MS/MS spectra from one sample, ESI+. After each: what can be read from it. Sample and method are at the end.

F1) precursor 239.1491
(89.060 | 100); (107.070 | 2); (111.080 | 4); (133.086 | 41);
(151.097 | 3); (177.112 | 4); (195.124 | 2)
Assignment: Ion formula C10H23O6+; adduct and structure open. Likely class: Organooxygen compounds. May be an in-source fragment. tR 146 s.
Assigned peaks: 177.112: C8H17O4+ loss of C2H6O2; 89.060: C4H9O2+

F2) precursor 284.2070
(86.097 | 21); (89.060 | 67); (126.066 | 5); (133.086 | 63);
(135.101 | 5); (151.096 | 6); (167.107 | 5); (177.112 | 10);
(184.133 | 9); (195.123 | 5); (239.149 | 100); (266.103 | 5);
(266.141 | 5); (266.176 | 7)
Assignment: Ion formula C12H30NO6+; adduct and structure open. Likely class: Organooxygen compounds. tR 147 s.
Assigned peaks: 239.149: C10H23O6+ loss of C2H7N; 195.123: C8H19O5+ loss of C4H11NO; 184.133: C10H18NO2+; 167.107: C10H15O2+; 151.096: C6H15O4+; 135.101: C6H15O3+; 89.060: C4H9O2+

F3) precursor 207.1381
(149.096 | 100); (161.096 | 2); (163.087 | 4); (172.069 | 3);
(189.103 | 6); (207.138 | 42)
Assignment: Ion formula C13H19O2+; adduct and structure open. tR 148 s.

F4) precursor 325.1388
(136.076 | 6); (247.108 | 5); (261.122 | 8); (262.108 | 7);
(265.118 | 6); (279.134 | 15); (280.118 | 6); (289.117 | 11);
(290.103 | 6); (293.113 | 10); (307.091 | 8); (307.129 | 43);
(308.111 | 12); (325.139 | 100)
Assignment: Ion formula C15H21N2O6+; adduct and structure open. tR 154 s.
Assigned peaks: 325.139: C15H21N2O6+ precursor; 307.129: C15H19N2O5+ loss of H2O; 293.113: C14H17N2O5+ loss of CH4O; 290.103: C15H16NO5+ loss of H2O + NH3; 280.118: C14H18NO5+ loss of CH3NO; 279.134: C14H19N2O4+ loss of CH2O2; 265.118: C13H17N2O4+ loss of C2H4O2; 262.108: C14H16NO4+ loss of CH5NO2; 247.108: C13H15N2O3+ loss of C2H6O3; 136.076: C8H10NO+

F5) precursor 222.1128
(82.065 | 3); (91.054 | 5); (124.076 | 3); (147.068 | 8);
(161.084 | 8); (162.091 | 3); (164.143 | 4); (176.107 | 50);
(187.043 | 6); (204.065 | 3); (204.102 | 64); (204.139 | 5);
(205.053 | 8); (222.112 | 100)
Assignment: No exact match. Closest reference: 5-Methylmellein, Cc1ccc(O)c2c1CC(C)OC2=O ([M+H]+ 193.0859), shifted by +29.0265 (+CH3N). Formula C12H15NO3, [M+H]+. The scaffold is a hypothesis. tR 155 s.
Assigned peaks: 222.112: C12H16NO3+ precursor; 204.102: C12H14NO2+ loss of H2O; 176.107: C11H14NO+ loss of CH2O2; 161.084: C10H11NO+•; 91.054: C7H7+

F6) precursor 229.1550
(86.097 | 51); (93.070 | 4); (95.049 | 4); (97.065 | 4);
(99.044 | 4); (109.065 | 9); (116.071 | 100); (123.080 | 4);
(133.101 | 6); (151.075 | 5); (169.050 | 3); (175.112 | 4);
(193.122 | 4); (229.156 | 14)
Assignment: Ion C11H21N2O3+, likely [M+H]+ of C11H20N2O3; structure open. Likely class: Carboxylic acids and derivatives. tR 156 s.
Structure candidates for C11H20N2O3 [M+H]+, most likely first: H-Ile-Pro-OH, CCC(C)C(N)C(=O)N1CCCC1C(=O)O, p=0.27; Leucylproline, CC(C)CC(N)C(=O)N1CCCC1C(=O)O, p=0.17; none of these, p=0.56
Assigned peaks: 229.156: C11H21N2O3+ precursor; 151.075: C9H11O2+ loss of C2H10N2O; 116.071: C5H10NO2+; 109.065: C7H9O+; 97.065: C6H9O+; 95.049: C6H7O+; 86.097: C5H12N+

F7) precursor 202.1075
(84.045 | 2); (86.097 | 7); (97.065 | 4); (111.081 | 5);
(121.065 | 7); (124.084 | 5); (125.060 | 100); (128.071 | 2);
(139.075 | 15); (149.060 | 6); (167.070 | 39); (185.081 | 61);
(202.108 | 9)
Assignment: Ion C9H16NO4+, likely [M+NH4]+ of C9H12O4; structure open. tR 156 s.
Structure candidates for C9H12O4 [M+NH4]+, most likely first: CC1(C2CCC(=O)O2)CCC(=O)O1 (in silico), p=0.04; Buergerinin G, CC12CC3OC(=O)CC3(CCO1)O2, p=0.04; 3-(3-acetyl-2-oxooxolan-3-yl)propanal, CC(=O)C1(CCC=O)CCOC1=O, p=0.03; none of these, p=0.89
Assigned peaks: 202.108: C9H16NO4+ precursor; 185.081: C9H13O4+ loss of NH3; 167.070: C9H11O3+ loss of H2O + NH3; 149.060: C9H9O2+ loss of 2 H2O + NH3; 139.075: C8H11O2+ loss of CH5NO2; 125.060: C7H9O2+ loss of C2H7NO2; 121.065: C8H9O+ loss of CH7NO3; 111.081: C7H11O+ loss of C2H5NO3; 97.065: C6H9O+

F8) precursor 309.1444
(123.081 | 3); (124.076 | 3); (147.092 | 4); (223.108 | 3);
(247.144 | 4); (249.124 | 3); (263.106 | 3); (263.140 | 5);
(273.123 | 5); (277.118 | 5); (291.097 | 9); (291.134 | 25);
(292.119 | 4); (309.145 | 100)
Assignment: Ion formula C15H21N2O5+; adduct and structure open. tR 160 s.
Assigned peaks: 309.145: C15H21N2O5+ precursor; 292.119: C15H18NO5+ loss of NH3; 291.134: C15H19N2O4+ loss of H2O; 277.118: C14H17N2O4+ loss of CH4O; 273.123: C15H17N2O3+ loss of 2 H2O; 263.140: C14H19N2O3+ loss of CH2O2; 247.144: C14H19N2O2+ loss of CH2O3; 223.108: C11H15N2O3+ loss of C4H6O2; 147.092: C9H11N2+; 124.076: C7H10NO+

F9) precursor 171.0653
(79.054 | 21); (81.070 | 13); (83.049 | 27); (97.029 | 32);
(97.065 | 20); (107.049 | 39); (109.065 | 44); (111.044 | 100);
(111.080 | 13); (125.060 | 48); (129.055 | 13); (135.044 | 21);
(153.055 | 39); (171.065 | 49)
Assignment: Ion formula C8H11O4+; adduct and structure open. tR 160 s.
Assigned peaks: 171.065: C8H11O4+ precursor; 153.055: C8H9O3+ loss of H2O; 135.044: C8H7O2+ loss of 2 H2O; 129.055: C6H9O3+ loss of C2H2O; 125.060: C7H9O2+ loss of CH2O2; 111.044: C6H7O2+ loss of C2H4O2; 109.065: C7H9O+ loss of CH2O3; 107.049: C7H7O+ loss of CH2O2 + H2O; 97.065: C6H9O+ loss of C2H2O3; 97.029: C5H5O2+ loss of C3H6O2; 83.049: C5H7O+ loss of C3H4O3; 81.070: C6H9+ loss of C2H2O4; 79.054: C6H7+ loss of C2H4O4

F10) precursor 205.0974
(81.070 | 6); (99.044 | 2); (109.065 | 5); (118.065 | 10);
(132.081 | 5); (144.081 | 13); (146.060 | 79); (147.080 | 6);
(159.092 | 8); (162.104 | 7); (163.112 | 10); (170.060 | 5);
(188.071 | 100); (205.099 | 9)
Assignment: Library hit: Tryptophan; C11H12N2O2; [M+H]+; c1cccc2c(CC(N)C(=O)O)c[nH]c12. The isomer O=C(O)CNCc1c[nH]c2ccccc12 fits about as well. tR 161 s.
Assigned peaks: 205.099: C11H13N2O2+ precursor; 188.071: C11H10NO2+ loss of NH3; 170.060: C11H8NO+ loss of H2O + NH3; 159.092: C10H11N2+ loss of CH2O2; 146.060: C9H8NO+ loss of C2H5NO; 144.081: C10H10N+ loss of CH3NO2; 132.081: C9H10N+ loss of C2H3NO2; 118.065: C8H8N+ loss of C3H5NO2

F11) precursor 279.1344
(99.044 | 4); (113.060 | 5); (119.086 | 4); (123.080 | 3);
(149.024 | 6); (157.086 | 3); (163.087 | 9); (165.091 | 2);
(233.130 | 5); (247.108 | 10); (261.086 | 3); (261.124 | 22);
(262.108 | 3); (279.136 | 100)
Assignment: Ion C14H19N2O4+, likely [M+H]+ of C14H18N2O4; structure open. tR 162 s.
Assigned peaks: 279.136: C14H19N2O4+ precursor; 262.108: C14H16NO4+ loss of NH3; 261.124: C14H17N2O3+ loss of H2O; 247.108: C13H15N2O3+ loss of CH4O; 163.087: C9H11N2O+; 157.086: C8H13O3+; 149.024: C8H5O3+; 119.086: C9H11+; 113.060: C6H9O2+; 99.044: C5H7O2+

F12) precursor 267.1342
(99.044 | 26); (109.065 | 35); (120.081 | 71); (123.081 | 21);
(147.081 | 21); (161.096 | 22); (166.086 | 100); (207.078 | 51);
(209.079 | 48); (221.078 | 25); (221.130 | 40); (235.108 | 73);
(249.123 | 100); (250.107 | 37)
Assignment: Ion C13H19N2O4+, likely [M+H]+ of C13H18N2O4; structure open. Likely class: Carboxylic acids and derivatives. tR 164 s.
Structure candidates for C13H18N2O4 [M+H]+, most likely first: COCC(N)C(=O)NC(Cc1ccccc1)C(=O)O, p=0.15; H-Thr-Phe-OH, CC(O)C(N)C(=O)NC(Cc1ccccc1)C(=O)O, p=0.11; none of these, p=0.74
Assigned peaks: 250.107: C13H16NO4+ loss of NH3; 249.123: C13H17N2O3+ loss of H2O; 235.108: C12H15N2O3+ loss of CH4O; 166.086: C9H12NO2+; 161.096: C11H13O+; 147.081: C10H11O+; 120.081: C8H10N+; 109.065: C7H9O+; 99.044: C5H7O2+

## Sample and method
Source given for the study: environmental samples
Acquired on: Q Exactive
Study design: Non-targeted metabolomics of dissolved organic matter extracted from seawater of a Patagonian fjord. Samples were taken at several stations and depths.
Preparation in this study: DOM solid-phase extracted on PPL cartridges, eluted with methanol; LC-MS on Q Exactive.
Extract: PPL solid-phase extraction, methanol
Material: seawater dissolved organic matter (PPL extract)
Setting: water depth 2 m
Data set: DOM - Patagonia Fjord
Tags: DOM, non-targted metabolomics, Sea water, Patagonia
